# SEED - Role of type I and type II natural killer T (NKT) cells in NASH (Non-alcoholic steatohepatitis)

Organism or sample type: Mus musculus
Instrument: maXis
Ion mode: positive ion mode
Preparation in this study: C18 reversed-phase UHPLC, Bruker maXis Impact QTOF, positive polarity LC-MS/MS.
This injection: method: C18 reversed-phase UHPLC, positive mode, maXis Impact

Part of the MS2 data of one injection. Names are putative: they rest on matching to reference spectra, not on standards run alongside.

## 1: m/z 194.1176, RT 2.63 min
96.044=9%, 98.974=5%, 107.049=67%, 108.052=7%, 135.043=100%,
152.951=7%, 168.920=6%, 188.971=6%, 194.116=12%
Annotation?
Ion formula C11H16NO2+; adduct and structure open.
Ranked candidates: (4-carboxyphenyl)methyl-trimethylazanium, C[N+](C)(C)Cc1ccc(C(=O)O)cc1 as [M]+ (14%); 2-phenyl-2-(trimethylazaniumyl)acetate, C[N+](C)(C)C(C(=O)[O-])c1ccccc1 as [M+H]+ (3%); C[N+](C)(C)CC(=O)c1ccc(O)cc1 as [M]+ (in silico) (3%); other (80%)
Assigned peaks: 194.116 = C11H16NO2+ precursor; 135.043 = C8H7O2+ (C3H9N lost); 107.049 = C7H7O+ (C4H9NO lost); 96.044 = C5H6NO+ (C6H10O lost)

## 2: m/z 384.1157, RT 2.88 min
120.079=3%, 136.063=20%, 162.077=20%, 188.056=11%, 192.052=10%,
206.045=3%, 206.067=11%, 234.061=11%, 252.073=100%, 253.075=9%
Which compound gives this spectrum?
Formula C14H17N5O8, ion [M+H]+. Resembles S-N6-succinyladenosine (O=C(O)CC(Nc1ncnc2c1ncn2C1OC(CO)C(O)C1O)C(=O)O) but not peak for peak; possibly an isomer.
Assigned peaks: 252.073 = C9H10N5O4+; 234.061 = C8H12NO7+; 192.052 = C7H6N5O2+; 136.063 = C7H8N2O+•

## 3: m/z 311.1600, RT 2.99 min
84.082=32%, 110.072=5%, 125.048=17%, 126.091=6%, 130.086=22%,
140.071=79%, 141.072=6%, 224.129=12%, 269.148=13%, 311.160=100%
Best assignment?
Ion C15H23N2O5+, likely [M+H]+ of C15H22N2O5; structure open.
Ranked candidates for C15H22N2O5 [M+H]+: COc1cn(CCCCC(NC(C)=O)C(=O)O)c(C)cc1=O (in silico) (7%); CCc1c(O)c(=O)ccn1CCCCC(NC(C)=O)C(=O)O (in silico) (3%); other (90%)
Assigned peaks: 311.160 = C15H23N2O5+ precursor; 140.071 = C7H10NO2+; 130.086 = C6H12NO2+; 126.091 = C7H12NO+; 125.048 = C6H7NO2+•

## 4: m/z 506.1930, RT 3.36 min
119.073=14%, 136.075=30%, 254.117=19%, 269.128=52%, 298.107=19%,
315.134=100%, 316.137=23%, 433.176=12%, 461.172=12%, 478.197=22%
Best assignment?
Ion C27H28N3O7+, likely [M+H]+ of C27H27N3O7; structure open. Likely class: Carboxylic acids and derivatives.
Ranked candidates for C27H27N3O7 [M+H]+: NC1Cc2ccc(O)c(c2)Oc2ccc(cc2)CC(C(=O)O)NC(=O)C(Cc2ccc(O)cc2)NC1=O (in silico) (14%); NC1Cc2ccc(cc2)Oc2cc(ccc2O)CC(C(=O)O)N=C(O)C(Cc2ccc(O)cc2)N=C1O (in silico) (3%); other (83%)
Assigned peaks: 478.197 = C26H28N3O6+ (CO lost); 461.172 = C26H25N2O6+ (CH3NO lost); 433.176 = C25H25N2O5+ (C2H3NO2 lost); 315.134 = C17H19N2O4+; 298.107 = C17H16NO4+; 269.128 = C16H17N2O2+; 254.117 = C16H16NO2+; 136.075 = C8H10NO+; 119.073 = C8H9N+•

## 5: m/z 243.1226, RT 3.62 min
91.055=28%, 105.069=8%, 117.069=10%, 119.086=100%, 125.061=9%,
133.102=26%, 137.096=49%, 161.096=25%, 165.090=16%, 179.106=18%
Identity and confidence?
Ion C12H19O5+, likely [M+H]+ of C12H18O5; structure open.
Assigned peaks: 179.106 = C11H15O2+ (CH2O2 + H2O lost); 161.096 = C11H13O+ (CH6O4 lost); 137.096 = C9H13O+; 133.102 = C10H13+; 119.086 = C9H11+; 117.069 = C9H9+; 105.069 = C8H9+

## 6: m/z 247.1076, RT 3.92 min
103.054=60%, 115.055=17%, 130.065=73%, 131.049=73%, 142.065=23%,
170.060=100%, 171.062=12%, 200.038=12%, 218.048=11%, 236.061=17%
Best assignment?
Ion formula C13H15N2O3+; adduct and structure open.
Assigned peaks: 170.060 = C11H8NO+ (C2H7NO2 lost); 142.065 = C10H8N+; 131.049 = C9H7O+; 130.065 = C9H8N+; 115.055 = C9H7+; 103.054 = C8H7+

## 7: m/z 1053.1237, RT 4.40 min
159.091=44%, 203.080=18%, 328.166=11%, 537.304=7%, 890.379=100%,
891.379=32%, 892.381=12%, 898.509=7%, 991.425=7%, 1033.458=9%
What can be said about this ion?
Not annotated.

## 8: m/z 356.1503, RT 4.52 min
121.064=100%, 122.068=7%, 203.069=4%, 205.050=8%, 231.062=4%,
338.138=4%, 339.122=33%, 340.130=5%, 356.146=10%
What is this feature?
Ion formula C20H22NO5+; adduct and structure open.
Assigned peaks: 356.146 = C20H22NO5+ precursor; 339.122 = C20H19O5+ (NH3 lost); 205.050 = C11H9O4+; 121.064 = C8H9O+

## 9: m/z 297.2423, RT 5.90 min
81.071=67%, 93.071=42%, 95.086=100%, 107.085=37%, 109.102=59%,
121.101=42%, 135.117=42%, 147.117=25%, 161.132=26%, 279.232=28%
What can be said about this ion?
Ion formula C18H33O3+; adduct and structure open.
Assigned peaks: 279.232 = C18H31O2+ (H2O lost); 161.132 = C12H17+; 147.117 = C11H15+; 135.117 = C10H15+; 121.101 = C9H13+; 109.102 = C8H13+; 107.085 = C8H11+; 95.086 = C7H11+; 93.071 = C7H9+

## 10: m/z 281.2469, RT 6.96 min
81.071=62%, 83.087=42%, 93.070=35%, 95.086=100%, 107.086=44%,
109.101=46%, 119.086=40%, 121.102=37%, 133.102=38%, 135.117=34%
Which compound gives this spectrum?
Ion formula C18H33O2+; adduct and structure open.
Assigned peaks: 135.117 = C10H15+; 133.102 = C10H13+; 121.102 = C9H13+; 119.086 = C9H11+; 109.101 = C8H13+; 107.086 = C8H11+; 95.086 = C7H11+; 93.070 = C7H9+
